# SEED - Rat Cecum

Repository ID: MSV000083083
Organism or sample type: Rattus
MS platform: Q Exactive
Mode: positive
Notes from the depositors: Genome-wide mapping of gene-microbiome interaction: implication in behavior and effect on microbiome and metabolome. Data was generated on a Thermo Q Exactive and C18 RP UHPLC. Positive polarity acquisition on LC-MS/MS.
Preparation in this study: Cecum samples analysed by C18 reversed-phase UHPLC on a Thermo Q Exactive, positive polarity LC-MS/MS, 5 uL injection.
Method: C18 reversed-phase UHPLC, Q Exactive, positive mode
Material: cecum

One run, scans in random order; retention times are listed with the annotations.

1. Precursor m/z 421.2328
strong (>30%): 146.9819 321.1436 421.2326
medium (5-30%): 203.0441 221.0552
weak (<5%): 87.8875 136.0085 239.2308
Fragment formulas: 321.1436 C12H27NaO6P+, 146.9819 C2H5NaO4P+. Likely formula C18H39O7P ([M+Na]+, ion C18H39NaO7P+). RT = 6.50 min.
Structure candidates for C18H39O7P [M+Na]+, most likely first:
Tri(butoxyethyl)phosphate, CCCCOCCOP(=O)(OCCOCCCC)OCCOCCCC: 0.17
not listed: 0.83

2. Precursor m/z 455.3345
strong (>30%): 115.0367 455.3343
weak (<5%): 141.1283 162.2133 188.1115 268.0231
Fragments: 141.1283 C9H17O+, 115.0367 C3H8NaO3+. Composition C24H48NaO6+; not identified further. RT = 6.97 min

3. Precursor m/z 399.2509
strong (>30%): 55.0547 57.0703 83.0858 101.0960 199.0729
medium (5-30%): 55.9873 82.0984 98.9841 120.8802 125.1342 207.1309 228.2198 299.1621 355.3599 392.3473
Fragment formulas: 199.0729 C6H16O5P+, 83.0858 C6H11+, 57.0703 C4H9+. [M+H]+ of C18H39O7P: Tri(butoxyethyl)phosphate, CCCCOCCOP(=O)(OCCOCCCC)OCCOCCCC. RT = 6.50 min.
Structure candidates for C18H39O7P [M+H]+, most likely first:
Tri(butoxyethyl)phosphate, CCCCOCCOP(=O)(OCCOCCCC)OCCOCCCC: 0.95
not listed: 0.05

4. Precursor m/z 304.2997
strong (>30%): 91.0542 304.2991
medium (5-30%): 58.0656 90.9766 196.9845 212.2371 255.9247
[M]+ of C21H38N: Benzododecinium, CCCCCCCCCCCC[N+](C)(C)Cc1ccccc1, or an isomer much like it. Likely class: Benzene and substituted derivatives. RT = 6.36 min.
Structure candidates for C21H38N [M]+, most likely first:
Benzododecinium, CCCCCCCCCCCC[N+](C)(C)Cc1ccccc1: 0.95
not listed: 0.05

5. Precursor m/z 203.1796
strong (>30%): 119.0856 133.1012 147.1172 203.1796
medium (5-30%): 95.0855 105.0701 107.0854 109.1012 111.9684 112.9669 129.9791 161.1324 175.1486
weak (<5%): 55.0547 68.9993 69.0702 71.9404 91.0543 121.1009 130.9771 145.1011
Peaks explained: 147.1172 C11H15+, 133.1012 C10H13+, 119.0856 C9H11+. Composition C15H23+; not identified further. RT = 7.45 min

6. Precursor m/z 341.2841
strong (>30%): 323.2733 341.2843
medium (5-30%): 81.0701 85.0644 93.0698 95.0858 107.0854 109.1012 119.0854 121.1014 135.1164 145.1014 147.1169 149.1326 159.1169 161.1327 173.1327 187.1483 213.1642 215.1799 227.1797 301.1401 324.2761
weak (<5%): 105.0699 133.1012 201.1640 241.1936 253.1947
Assigned ions: 323.2733 C24H35+, 213.1642 C16H21+, 187.1483 C14H19+, 135.1164 C10H15+, 95.0858 C7H11+, 81.0701 C6H9+. Composition C24H37O+; not identified further. RT = 6.77 min.
Structure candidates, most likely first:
CC(CCC=O)C1CCC2C3CCC4CC(O)CCC4(C)C3=CCC12C as [M+H-H2O]+: 0.04
CC(=O)CCCC1CCC2C3CC=C4CC(O)CCC4(C)C3CCC12C as [M+H-H2O]+: 0.03
Lithocholic acid, CC(CCC(=O)O)C1CCC2C3CCC4CC(O)CCC4(C)C3CCC12C as [M+H-2H2O]+: 0.03
not listed: 0.90

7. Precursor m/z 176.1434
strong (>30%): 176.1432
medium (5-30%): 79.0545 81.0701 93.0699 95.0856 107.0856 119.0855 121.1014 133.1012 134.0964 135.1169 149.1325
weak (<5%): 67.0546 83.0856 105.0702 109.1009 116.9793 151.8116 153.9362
Fragments: 121.1014 C9H13+, 95.0856 C7H11+, 81.0701 C6H9+. Composition C12H18N+; not identified further. RT = 6.69 min

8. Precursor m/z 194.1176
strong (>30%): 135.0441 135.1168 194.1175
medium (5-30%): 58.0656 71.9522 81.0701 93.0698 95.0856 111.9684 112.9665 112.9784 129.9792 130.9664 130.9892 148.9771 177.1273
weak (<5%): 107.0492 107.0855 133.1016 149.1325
Assigned ions: 135.1168 C10H15+, 135.0441 C8H7O2+, 95.0856 C7H11+, 93.0698 C7H9+, 81.0701 C6H9+, 58.0656 C3H8N+. Composition C11H16NO2+; not identified further. RT = 6.70 min.
Structure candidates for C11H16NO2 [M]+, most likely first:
(4-carboxyphenyl)methyl-trimethylazanium, C[N+](C)(C)Cc1ccc(C(=O)O)cc1: 0.30
not listed: 0.70

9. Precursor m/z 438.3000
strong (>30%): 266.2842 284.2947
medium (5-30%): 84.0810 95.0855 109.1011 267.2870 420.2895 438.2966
Fragments: 284.2947 C18H38NO+, 266.2842 C18H36N+, 109.1011 C8H13+, 95.0855 C7H11+, 84.0810 C5H10N+. [M+H]+ of LPE O-16:1, C21H44NO6P. RT = 6.37 min

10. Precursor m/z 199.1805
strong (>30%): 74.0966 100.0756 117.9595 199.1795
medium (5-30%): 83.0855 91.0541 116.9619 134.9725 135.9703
Assigned ions: 100.0756 C5H10NO+, 74.0966 C4H12N+. Likely formula C11H22N2O ([M+H]+, ion C11H23N2O+). Likely class: Organic carbonic acids and derivatives. RT = 7.42 min.
Structure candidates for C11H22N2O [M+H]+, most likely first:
3-cyclohexyl-1,1-diethylurea, CCN(CC)C(=O)NC1CCCCC1: 0.38
not listed: 0.62

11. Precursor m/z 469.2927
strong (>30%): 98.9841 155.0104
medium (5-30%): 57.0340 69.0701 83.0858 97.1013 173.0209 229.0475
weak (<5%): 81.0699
Main product ions: 173.0209 C3H10O6P+, 155.0104 C3H8O5P+, 98.9841 H4O4P+. [M+H]+ of LPG O-16:1, C22H45O8P. RT = 6.64 min

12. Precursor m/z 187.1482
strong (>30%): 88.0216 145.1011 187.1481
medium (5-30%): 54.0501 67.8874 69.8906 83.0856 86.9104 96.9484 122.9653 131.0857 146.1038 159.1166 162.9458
Fragment formulas: 159.1166 C12H15+, 145.1011 C11H13+, 131.0857 C10H11+, 83.0856 C6H11+. Composition C14H19+; not identified further. Possibly formed in the source. RT = 6.35 min

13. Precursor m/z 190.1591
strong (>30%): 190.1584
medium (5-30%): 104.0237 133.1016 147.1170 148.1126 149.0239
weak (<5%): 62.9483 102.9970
Fragments: 148.1126 C10H14N+, 147.1170 C11H15+, 133.1016 C10H13+. Composition C13H20N+; not identified further. RT = 6.55 min

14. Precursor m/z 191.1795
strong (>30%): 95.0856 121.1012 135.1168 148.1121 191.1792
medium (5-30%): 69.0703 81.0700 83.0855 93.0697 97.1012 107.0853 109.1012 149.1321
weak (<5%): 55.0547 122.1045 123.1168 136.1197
Fragments: 135.1168 C10H15+, 121.1012 C9H13+, 109.1012 C8H13+, 95.0856 C7H11+. Composition C14H23+; not identified further. RT = 7.44 min

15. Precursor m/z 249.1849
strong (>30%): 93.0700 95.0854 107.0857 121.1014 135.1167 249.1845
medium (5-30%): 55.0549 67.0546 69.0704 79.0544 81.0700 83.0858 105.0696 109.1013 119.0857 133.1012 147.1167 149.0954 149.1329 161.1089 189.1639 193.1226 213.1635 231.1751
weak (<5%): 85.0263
Fragments: 135.1167 C10H15+, 107.0857 C8H11+. Composition C16H25O2+; not identified further. RT = 6.74 min

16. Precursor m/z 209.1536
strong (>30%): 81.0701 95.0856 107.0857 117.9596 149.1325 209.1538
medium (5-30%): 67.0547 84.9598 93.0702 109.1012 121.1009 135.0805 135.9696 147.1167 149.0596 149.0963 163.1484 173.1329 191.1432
Fragments: 191.1432 C13H19O+, 149.1325 C11H17+, 109.1012 C8H13+, 107.0857 C8H11+, 95.0856 C7H11+, 81.0701 C6H9+. Composition C13H21O2+; not identified further. RT = 6.73 min

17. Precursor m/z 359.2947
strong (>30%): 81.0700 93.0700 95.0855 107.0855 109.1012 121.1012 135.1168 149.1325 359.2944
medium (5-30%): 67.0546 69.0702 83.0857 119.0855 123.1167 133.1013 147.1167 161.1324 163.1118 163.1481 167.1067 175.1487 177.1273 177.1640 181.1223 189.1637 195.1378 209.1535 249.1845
Assigned ions: 149.1325 C11H17+, 135.1168 C10H15+, 95.0855 C7H11+. Lithocholic acid, C24H40O3, [M+H-H2O]+, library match (level 2). SMILES CC(CCC(=O)O)C1CCC2C3CCC4CC(O)CCC4(C)C3CCC12C. RT = 6.77 min

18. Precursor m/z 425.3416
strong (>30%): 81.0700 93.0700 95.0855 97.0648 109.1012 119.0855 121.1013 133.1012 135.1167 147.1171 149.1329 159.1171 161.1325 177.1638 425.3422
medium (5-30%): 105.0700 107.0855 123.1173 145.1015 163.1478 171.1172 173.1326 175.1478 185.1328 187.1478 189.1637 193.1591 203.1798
Peaks explained: 161.1325 C12H17+, 149.1329 C11H17+, 121.1013 C9H13+, 109.1012 C8H13+, 97.0648 C6H9O+, 95.0855 C7H11+. Composition C29H45O2+; not identified further. RT = 6.42 min
